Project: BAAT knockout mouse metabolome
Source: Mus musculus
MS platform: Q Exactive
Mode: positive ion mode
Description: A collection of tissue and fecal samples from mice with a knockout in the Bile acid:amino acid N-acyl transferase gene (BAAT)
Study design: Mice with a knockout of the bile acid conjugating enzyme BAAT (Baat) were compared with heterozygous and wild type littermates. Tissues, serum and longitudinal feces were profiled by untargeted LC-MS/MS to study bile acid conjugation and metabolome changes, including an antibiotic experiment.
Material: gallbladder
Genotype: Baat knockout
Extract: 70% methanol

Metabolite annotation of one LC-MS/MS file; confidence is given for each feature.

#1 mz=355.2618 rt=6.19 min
strong (>30%): 355.262 [C24H35O2+ precursor]
medium (5-30%): 245.153 [C16H21O2+] 213.163 [C16H21+] 199.148 [C15H19+] 159.117 157.101 [C12H13+] 147.117 [C11H15+] 145.101 133.101 131.086 [C10H11+] 121.101 119.085 [C9H11+] 107.085 [C8H11+] 105.070 [C8H9+] 95.085 [C7H11+] 93.070 [C7H9+] 81.070 [C6H9+] 79.054 [C6H7+]
Result: Composition C24H35O2+; not identified further. Likely class: Steroids and steroid derivatives. May be an in-source fragment. (p = 1.00)

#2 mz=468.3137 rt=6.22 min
strong (>30%): 414.281 [C26H40NOS+ loss of 3 H2O] 78.037 [C2H8NS+]
medium (5-30%): 432.292 [C26H42NO2S+ loss of 2 H2O] 337.252 [C24H33O+] 319.242 [C24H31+] 227.143 [C16H19O+] 213.163 [C16H21+] 209.132 [C16H17+] 160.079 [C7H14NOS+] 159.117 145.101 119.086 [C9H11+] 107.085 [C8H11+] 105.070 [C8H9+] 100.076 95.085 [C7H11+] 81.070 61.011
Result: Level 3: related to the [M+H]+ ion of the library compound, CC(CCC(=O)OCCN)C1CCC2C3C(O)CC4CC(O)CCC4(C)C3CC(O)C12C, with +S -O (+15.9772 Da). Ion C26H46NO4S+, neutral C26H45NO4S. Treat the relationship as a lead only.

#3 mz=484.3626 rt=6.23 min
strong (>30%): 431.315 [C27H43O4+ loss of 2 H2O + NH3] 413.304 [C27H41O3+ loss of H9NO3]
medium (5-30%): 395.294 [C27H39O2+ loss of H11NO4] 227.179 [C17H23+] 213.163 [C16H21+] 199.147 [C15H19+] 171.117 [C13H15+] 159.117 147.117 [C11H15+] 145.101 133.101 121.101 119.086 [C9H11+] 107.085 [C8H11+] 105.070 [C8H9+] 95.085 [C7H11+] 93.070 [C7H9+] 81.070 [C6H9+]
Result: Composition C27H50NO6+; not identified further. Likely class: Steroids and steroid derivatives. (p = 1.00)

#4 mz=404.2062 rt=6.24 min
strong (>30%): 121.065 [C8H9O+] 105.070 [C8H9+]
medium (5-30%): 93.070 [C7H9+] 83.049 [C5H7O+] 69.034 [C4H5O+]
weak (<5%): 387.179 267.122 147.065 [C6H11O4+] 129.054 [C6H9O3+] 119.049 111.044 95.049 91.066 85.028 [C4H5O2+] 79.054 61.029 57.034 55.055
Result: Likely formula C22H26O6 ([M+NH4]+, ion C22H30NO6+). (p = 0.97).
Chance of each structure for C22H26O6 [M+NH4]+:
Cc1ccc(C2OC3COC(c4ccc(C)cc4)OC3C(C(O)CO)O2)cc1, p=0.47
Cc1ccc(C2OCC(C(O)C(O)C3COC(c4ccc(C)cc4)O3)O2)cc1, p=0.09
Cc1ccccc1C1OC2COC(c3ccccc3C)OC2C(C(O)CO)O1, p=0.04
Cc1ccc(C2OCC(C3OC(c4ccc(C)cc4)OC3C(O)CO)O2)cc1, p=0.03
none of these, p=0.37

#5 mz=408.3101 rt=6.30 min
strong (>30%): 373.273 [C24H37O3+ loss of H2O + NH3] 355.262 [C24H35O2+ loss of 2 H2O + NH3] 257.226 [C19H29+] 255.210
medium (5-30%): 337.252 [C24H33O+ loss of H9NO3] 161.132 [C12H17+] 159.117 147.117 [C11H15+] 145.101 135.117 [C10H15+] 133.101 121.101 119.085 [C9H11+] 107.085 [C8H11+] 105.070 [C8H9+] 95.085 [C7H11+] 93.070 [C7H9+] 81.070 [C6H9+]
Result: Likely formula C24H38O4 ([M+NH4]+, ion C24H42NO4+). Likely class: Steroids and steroid derivatives. (p = 0.91).
Chance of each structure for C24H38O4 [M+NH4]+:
3alpha,7beta-Dihydroxy-5beta-chol-22-en-24-oic Acid, CC(C=CC(=O)O)C1CCC2C3C(O)CC4CC(O)CCC4(C)C3CCC12C, p=0.05
CC(=O)OC(C)C(=O)C1CCC2C3CCC4CC(O)CCC4(C)C3CCC12C, p=0.03
CC(C(=O)CC(=O)O)C1CCC2C3CCC4CC(O)CCC4(C)C3CCC12C (in silico), p=0.03
none of these, p=0.89

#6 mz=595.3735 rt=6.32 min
strong (>30%): 541.342 [C35H45N2O3+ loss of 3 H2O] 337.252 [C24H33O+] 205.097 [C11H13N2O2+] 188.070 [C11H10NO2+] 146.060 [C9H8NO+]
medium (5-30%): 559.353 319.241 [C24H31+] 227.143 [C16H19O+] 209.132 [C16H17+] 169.101 [C13H13+] 159.117 159.092 [C10H11N2+ tryptophan immonium] 144.081 [C10H10N+] 132.081 [C9H10N+] 130.065 [C9H8N+ indolylmethyl (quinolinium)] 119.085 [C9H11+] 105.070 [C8H9+] 95.085 [C7H11+]
Result: [M+H]+, C35H50N2O6, CC(CCC(=O)NC(Cc1c[nH]c2ccccc12)C(=O)O)C1CCC2C3C(O)CC4CC(O)CCC4(C)C3CC(O)C12C, Trp-CA [level 2]

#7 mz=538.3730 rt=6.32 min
strong (>30%): 502.352 [C30H48NO5+ loss of 2 H2O] 484.341 [C30H46NO4+ loss of 3 H2O]
medium (5-30%): 379.298 [C27H39O+] 253.195 [C19H25+] 171.117 [C13H15+] 159.116 157.101 [C12H13+] 145.101 143.085 [C11H11+] 119.086 [C9H11+] 109.101 [C8H13+] 107.085 [C8H11+] 106.050 [C3H8NO3+] 105.070 [C8H9+] 95.085 [C7H11+] 93.070 [C7H9+] 81.070 [C6H9+] 60.045 [C2H6NO+]
Result: Likely formula C30H51NO7 ([M+H]+, ion C30H52NO7+). Likely class: Steroids and steroid derivatives. (p = 0.98).
Chance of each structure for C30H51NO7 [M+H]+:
CC(CCCC(C)C1CCC2C3C(O)CC4CC(O)CCC4(C)C3CC(O)C12C)C(=O)NC(CO)C(=O)O (in silico), p=0.15
none of these, p=0.85

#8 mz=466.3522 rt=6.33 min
strong (>30%): 413.304 [C27H41O3+ loss of 2 H2O + NH3] 395.294 [C27H39O2+ loss of H9NO3] 95.085 [C7H11+]
medium (5-30%): 257.226 255.210 175.148 [C13H19+] 159.117 147.117 [C11H15+] 145.101 135.117 [C10H15+] 133.101 119.085 [C9H11+] 113.000 107.085 [C8H11+] 105.070 [C8H9+] 93.070 [C7H9+] 81.070 [C6H9+] 79.054 [C6H7+]
Result: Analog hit: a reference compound | CCC1C(O)C2C(CC(O)C3(C)C(C(C)CC(C)C(=O)O)CCC23)C2(C)CCC(O)CC12 | [M+NH4]+ | delta -2.0157 | -H2. So [M+NH4]+ of C27H44O5. Treat the relationship as a lead only.

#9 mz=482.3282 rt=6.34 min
strong (>30%): 428.297 [C27H42NOS+ loss of 3 H2O] 75.026 [C3H7S+]
medium (5-30%): 446.308 [C27H44NO2S+ loss of 2 H2O] 429.300 337.252 [C24H33O+] 319.241 [C24H31+] 213.163 [C16H21+] 209.132 [C16H17+] 159.117 157.101 [C12H13+] 133.101 119.085 [C9H11+] 107.085 [C8H11+] 105.070 [C8H9+] 95.085 [C7H11+] 93.070 [C7H9+] 92.053 [C3H10NS+] 81.070 [C6H9+]
Result: Composition C27H48NO4S+; not identified further. Likely class: Steroids and steroid derivatives. (p = 1.00)

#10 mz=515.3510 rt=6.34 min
strong (>30%): 462.304 [C27H44NO3S+ loss of 2 H2O + NH3] 124.043 [C3H10NO2S+]
medium (5-30%): 480.314 [C27H46NO4S+ loss of H2O + NH3] 339.267 [C24H35O+] 321.257 201.163 [C15H21+] 159.117 147.117 [C11H15+] 145.101 133.101 121.101 119.085 [C9H11+] 107.085 [C8H11+] 105.070 [C8H9+] 95.086 [C7H11+] 93.070 [C7H9+] 85.065 [C5H9O+] 81.070 [C6H9+]
Result: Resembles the [M+NH4]+ spectrum of Taurochenodeoxycholic acid (CC(CCC(=O)NCCS(=O)(=O)O)C1CCC2C3C(O)CC4CC(O)CCC4(C)C3CCC12C, m/z 517.3306); the precursor differs by +CH2 -O. That gives C27H47NO5S ([M+NH4]+). The formula is firmer than the structure.

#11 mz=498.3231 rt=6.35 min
strong (>30%): 462.305 [C27H44NO3S+ loss of 2 H2O] 124.043 [C3H10NO2S+]
medium (5-30%): 427.320 339.268 [C24H35O+] 201.163 [C15H21+] 161.132 [C12H17+] 159.117 147.117 [C11H15+] 145.101 135.117 [C10H15+] 133.101 131.086 [C10H11+] 119.085 [C9H11+] 107.086 [C8H11+] 105.070 [C8H9+] 95.085 [C7H11+] 93.070 [C7H9+] 81.070 [C6H9+]
Result: Level 3: related to the [M+H]+ ion of Taurodeoxycholic acid, CC(CCC(=O)NCCS(=O)(=O)O)C1CCC2C3CCC4CC(O)CCC4(C)C3CC(O)C12C, with +CH2 -O (-1.9793 Da). That gives C27H47NO5S ([M+H]+). The formula is firmer than the structure.

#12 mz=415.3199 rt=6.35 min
strong (>30%): 397.309 [C27H41O2+ loss of H2O] 255.210 [C19H27+]
medium (5-30%): 379.298 [C27H39O+ loss of 2 H2O] 254.203 [C19H26+•] 253.195 [C19H25+] 213.163 [C16H21+] 161.133 [C12H17+] 159.116 147.117 [C11H15+] 145.101 131.085 [C10H11+] 119.085 [C9H11+] 107.085 [C8H11+] 105.070 [C8H9+] 97.101 [C7H13+] 95.085 [C7H11+] 81.070 [C6H9+] 55.055 [C4H7+]
Result: Composition C27H43O3+; not identified further. Likely class: Steroids and steroid derivatives. (p = 1.00)

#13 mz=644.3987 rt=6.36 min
strong (>30%): 415.320 [C27H43O3+] 397.309
medium (5-30%): 414.309 255.210 [C19H27+] 227.178 [C17H23+] 213.164 [C16H21+] 159.117 147.117 [C11H15+] 145.101 133.101 119.086 [C9H11+] 109.101 [C8H13+] 107.085 [C8H11+] 105.070 [C8H9+] 97.101 [C7H13+] 95.086 [C7H11+] 93.070 [C7H9+] 81.070 [C6H9+]
Result: Likely formula C33H54O11 ([M+NH4]+, ion C33H58NO11+). Likely class: Steroids and steroid derivatives. (p = 0.97)

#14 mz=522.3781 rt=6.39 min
strong (>30%): 468.347 [C30H46NO3+ loss of 3 H2O] 337.252 132.102 [C6H14NO2+] 86.096 [C5H12N+]
medium (5-30%): 486.357 [C30H48NO4+ loss of 2 H2O] 319.242 227.143 [C16H19O+] 214.143 [C11H20NO3+] 213.164 [C16H21+] 209.132 [C16H17+] 199.148 [C15H19+] 159.117 157.101 [C12H13+] 145.101 119.085 [C9H11+] 105.070 [C8H9+] 93.070 [C7H9+] 81.070 [C6H9+]
Result: Composition C30H52NO6+; not identified further. Likely class: Steroids and steroid derivatives. (p = 1.00)

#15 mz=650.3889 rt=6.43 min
strong (>30%): 457.330 [C29H45O4+] 439.320 [C29H43O3+] 177.164 [C13H21+] 149.096 [C10H13O+] 119.085 [C9H11+] 95.085 [C7H11+]
medium (5-30%): 421.310 [C29H41O2+] 393.313 [C28H41O+] 175.148 [C13H19+] 173.132 [C13H17+] 149.132 [C11H17+] 147.117 [C11H15+] 145.101 121.101 109.101 [C8H13+] 107.085 [C8H11+] 93.070 [C7H9+] 81.070 [C6H9+]
Result: Likely formula C35H52O10 ([M+NH4]+, ion C35H56NO10+). (p = 0.94)

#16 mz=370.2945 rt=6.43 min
strong (>30%): 370.294 [C21H40NO4+ precursor] 85.028 [C4H5O2+]
medium (5-30%): 60.081 [C3H10N+]
weak (<5%): 311.220 [C18H31O4+ loss of C3H9N] 209.190 144.102 121.101 95.085 83.085 81.070 69.070 67.054 57.034 55.054
Result: acylcarnitine; CAR 14:1; C21H39NO4; [M+H]+.

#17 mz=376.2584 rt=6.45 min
strong (>30%): 376.259 [C21H34N3O3+ precursor] 57.070 [C4H9+]
medium (5-30%): 302.186 [C17H24N3O2+ loss of C4H10O] 293.185 [C16H25N2O3+ loss of C5H9N] 292.201 [C16H26N3O2+ loss of C5H8O] 275.174 [C16H23N2O2+] 218.129 [C12H16N3O+] 209.128 [C11H17N2O2+]
weak (<5%): 358.249 260.150 219.113 [C12H15N2O2+] 210.112 208.144 191.118 126.055 [C6H8NO2+] 125.071 [C6H9N2O+] 91.068 77.923
Result: Composition C21H34N3O3+; not identified further. Likely class: Benzene and substituted derivatives. (p = 0.97)

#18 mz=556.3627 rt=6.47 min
strong (>30%): 503.335 502.332 [C33H44NO3+ loss of 3 H2O] 337.252 [C24H33O+] 166.086 [C9H12NO2+] 120.081 [C8H10N+]
medium (5-30%): 338.255 320.246 319.242 [C24H31+] 213.163 [C16H21+] 209.132 [C16H17+] 157.101 [C12H13+] 121.084 119.085 [C9H11+] 107.085 [C8H11+] 105.070 [C8H9+] 95.085 [C7H11+] 93.070 [C7H9+] 81.070 [C6H9+]
Result: C33H49NO6, [M+H]+: Phe-CA or an isomer (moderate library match). CC(CCC(=O)NC(Cc1ccccc1)C(=O)O)C1CCC2C3C(O)CC4CC(O)CCC4(C)C3CC(O)C12C Could also be Phe-gMCA (CC(CCC(=O)NC(Cc1ccccc1)C(=O)O)C1CCC2C3C(O)C(O)C4CC(O)CCC4(C)C3CCC12C).

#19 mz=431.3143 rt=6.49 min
strong (>30%): 395.253 255.210 [C19H27+]
medium (5-30%): 431.317 [C27H43O4+ precursor] 413.261 173.132 [C13H17+] 161.132 [C12H17+] 159.117 149.132 [C11H17+] 147.117 [C11H15+] 145.101 119.085 [C9H11+] 111.008 [C5H3O3+] 107.085 [C8H11+] 105.070 [C8H9+] 97.065 [C6H9O+] 95.085 [C7H11+] 93.070 [C7H9+] 81.070 [C6H9+]
Result: Composition C27H43O4+; not identified further. (p = 0.99)

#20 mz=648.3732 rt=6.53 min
strong (>30%): 455.315 [C29H43O4+] 409.309 [C28H41O2+] 149.096 [C10H13O+]
medium (5-30%): 437.304 [C29H41O3+] 391.298 [C28H39O+] 231.137 [C15H19O2+] 199.148 [C15H19+] 187.148 [C14H19+] 185.132 [C14H17+] 161.132 [C12H17+] 159.117 145.101 131.085 [C10H11+] 121.101 119.085 [C9H11+] 107.085 [C8H11+] 83.049 [C5H7O+] 55.054 [C4H7+]
Result: Likely formula C35H50O10 ([M+NH4]+, ion C35H54NO10+). (p = 0.96)

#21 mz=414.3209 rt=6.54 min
strong (>30%): 414.321 [C23H44NO5+ precursor] 95.085 [C7H11+] 81.070 [C6H9+]
medium (5-30%): 217.158 [C15H21O+] 211.206 [C14H27O+] 193.195 [C14H25+] 137.132 [C10H17+] 123.117 [C9H15+] 111.117 [C8H15+] 109.101 [C8H13+] 97.101 [C7H13+] 85.028 [C4H5O2+] 83.085 [C6H11+] 69.070 [C5H9+] 67.054 [C5H7+] 60.081 [C3H10N+] 55.054 [C4H7+]
weak (<5%): 340.846
Result: Composition C23H44NO5+; not identified further. (p = 1.00)

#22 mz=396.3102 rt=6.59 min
strong (>30%): 396.310 [C23H42NO4+ precursor] 85.028 [C4H5O2+]
medium (5-30%): 69.070 [C5H9+] 60.081 [C3H10N+]
weak (<5%): 217.194 144.102 133.100 109.101 97.101 95.085 [C7H11+] 91.063 83.085 81.070 [C6H9+] 67.054 57.070 57.034 55.054 [C4H7+]
Result: Composition C23H42NO4+; not identified further. Likely class: Fatty Acyls. (p = 1.00)

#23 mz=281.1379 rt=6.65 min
strong (>30%): 135.080 [C9H11O+] 107.085 [C8H11+] 69.033 [C4H5O+]
medium (5-30%): 147.065 [C6H11O4+] 129.055 [C6H9O3+] 119.086 [C9H11+] 111.044 [C6H7O2+] 105.070 [C8H9+] 91.039 [C3H7O3+] 85.028 [C4H5O2+] 83.049 [C5H7O+] 61.028 [C2H5O2+] 57.034 [C3H5O+]
weak (<5%): 109.065 [C7H9O+] 99.044 81.033 [C5H5O+] 73.028 55.054 [C4H7+]
Result: Composition C15H21O5+; not identified further. (p = 1.00).
Chance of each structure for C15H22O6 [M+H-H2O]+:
Cc1ccc(C2OC(CO)C(O)C(C(O)CO)O2)cc1C, p=0.27
Cc1ccc(C2OCC(O)C(C(O)C(O)CO)O2)cc1C, p=0.09
Cc1ccc(C2OCC(O)C(C(O)C(O)CO)O2)c(C)c1, p=0.07
none of these, p=0.57

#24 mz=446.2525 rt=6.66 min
strong (>30%): 119.085 [C9H11+]
medium (5-30%): 415.210 [C24H31O6+ loss of CH5N] 135.080 [C9H11O+] 107.085 [C8H11+] 69.033 [C4H5O+]
weak (<5%): 281.138 147.065 133.065 129.054 111.044 85.028 83.049 81.033 57.034 55.054
Result: Likely formula C25H32O6 ([M+NH4]+, ion C25H36NO6+). (p = 0.90).
Chance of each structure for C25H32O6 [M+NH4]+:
Cc1ccc(C2OC(C(O)CO)C3OC(c4ccc(C)c(C)c4)OC(C)C3O2)cc1C, p=0.13
Cc1ccc(C2OC3COC(c4ccc(C(C)C)cc4)OC3C(C(O)CO)O2)cc1C, p=0.09
Cc1ccc(C2OCC3OC(c4ccc(C(C)C)cc4)OC(C(O)CO)C3O2)cc1C, p=0.05
none of these, p=0.73

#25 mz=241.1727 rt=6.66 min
strong (>30%): 241.173 [C13H25N2S+ precursor] 100.112 [C6H14N+] 83.085 [C6H11+]
medium (5-30%): 159.095 [C7H15N2S+ loss of C6H10] 77.017 55.054 [C4H7+]
weak (<5%): 207.150 200.237 159.926 142.068 [C7H12NS+ loss of C6H13N] 94.876 85.075 61.953 59.990 [CH2NS+]
Result: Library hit: N,N'-Dicyclohexylthiourea; C13H24N2S; [M+H]+; S=C(NC1CCCCC1)NC1CCCCC1.

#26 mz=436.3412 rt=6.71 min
strong (>30%): 401.302 383.294 [C26H39O2+ loss of 2 H2O + NH3] 365.283 [C26H37O+ loss of H9NO3] 347.272 [C26H35+ loss of H11NO4] 239.179 [C18H23+] 143.085 [C11H11+] 113.096 [C7H13O+]
medium (5-30%): 283.205 265.195 197.132 [C15H17+] 195.117 [C15H15+] 185.132 [C14H17+] 183.117 [C14H15+] 169.101 [C13H13+] 157.101 [C12H13+] 145.101 95.085 [C7H11+] 57.034 [C3H5O+]
Result: Likely formula C26H42O4 ([M+NH4]+, ion C26H46NO4+). Likely class: Steroids and steroid derivatives. (p = 0.93).
Chance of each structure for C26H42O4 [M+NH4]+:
C=C1C(=CC=C2CCCC3(C)C2CCC3C(O)CCCC(C)(C)O)CC(O)CC1O, p=0.21
CCC(=O)CCC(C)C1CCC2C3C(=O)CC4CC(O)CCC4(C)C3CC(O)C12C (in silico), p=0.03
none of these, p=0.76

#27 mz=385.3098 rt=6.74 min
strong (>30%): 367.298 [C26H39O+ loss of H2O] 349.289 [C26H37+ loss of 2 H2O]
medium (5-30%): 187.148 [C14H19+] 159.117 147.117 [C11H15+] 145.101 133.101 131.085 [C10H11+] 119.085 [C9H11+] 113.096 [C7H13O+] 109.101 [C8H13+] 107.085 [C8H11+] 105.070 [C8H9+] 95.086 [C7H11+] 93.070 [C7H9+] 85.028 [C4H5O2+] 81.070 [C6H9+] 57.034 [C3H5O+]
Result: Composition C26H41O2+; not identified further. Likely class: Steroids and steroid derivatives. (p = 0.99)

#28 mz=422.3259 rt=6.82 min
strong (>30%): 422.326 [C25H44NO4+ precursor] 85.028 [C4H5O2+]
medium (5-30%): 95.085 [C7H11+] 81.070 [C6H9+] 79.054 [C6H7+] 69.070 [C5H9+] 67.054 [C5H7+] 60.081 [C3H10N+]
weak (<5%): 379.241 315.367 308.211 202.030 144.102 [C7H14NO2+] 139.007 116.059 109.101 [C8H13+] 93.070 [C7H9+] 91.063
Result: Composition C25H44NO4+; not identified further. Likely class: Fatty Acyls. (p = 1.00)

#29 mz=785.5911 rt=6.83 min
strong (>30%): 357.278 [C24H37O2+]
medium (5-30%): 339.268 [C24H35O+] 215.180 [C16H23+] 175.148 [C13H19+] 161.132 [C12H17+] 149.132 [C11H17+] 147.117 [C11H15+] 135.117 [C10H15+] 133.101 121.101 119.085 [C9H11+] 109.101 [C8H13+] 107.085 [C8H11+] 105.070 [C8H9+] 95.085 [C7H11+] 93.070 [C7H9+] 83.085 [C6H11+] 81.070 [C6H9+]
Result: Composition C48H81O8+; not identified further. Likely class: Steroids and steroid derivatives. (p = 1.00).
Chance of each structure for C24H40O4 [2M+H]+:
Deoxycholic acid, CC(CCC(=O)O)C1CCC2C3CCC4CC(O)CCC4(C)C3CC(O)C12C, p=0.30
ChenoDeoxyCholic acid, CC(CCC(=O)O)C1CCC2C3C(O)CC4CC(O)CCC4(C)C3CCC12C, p=0.04
none of these, p=0.66
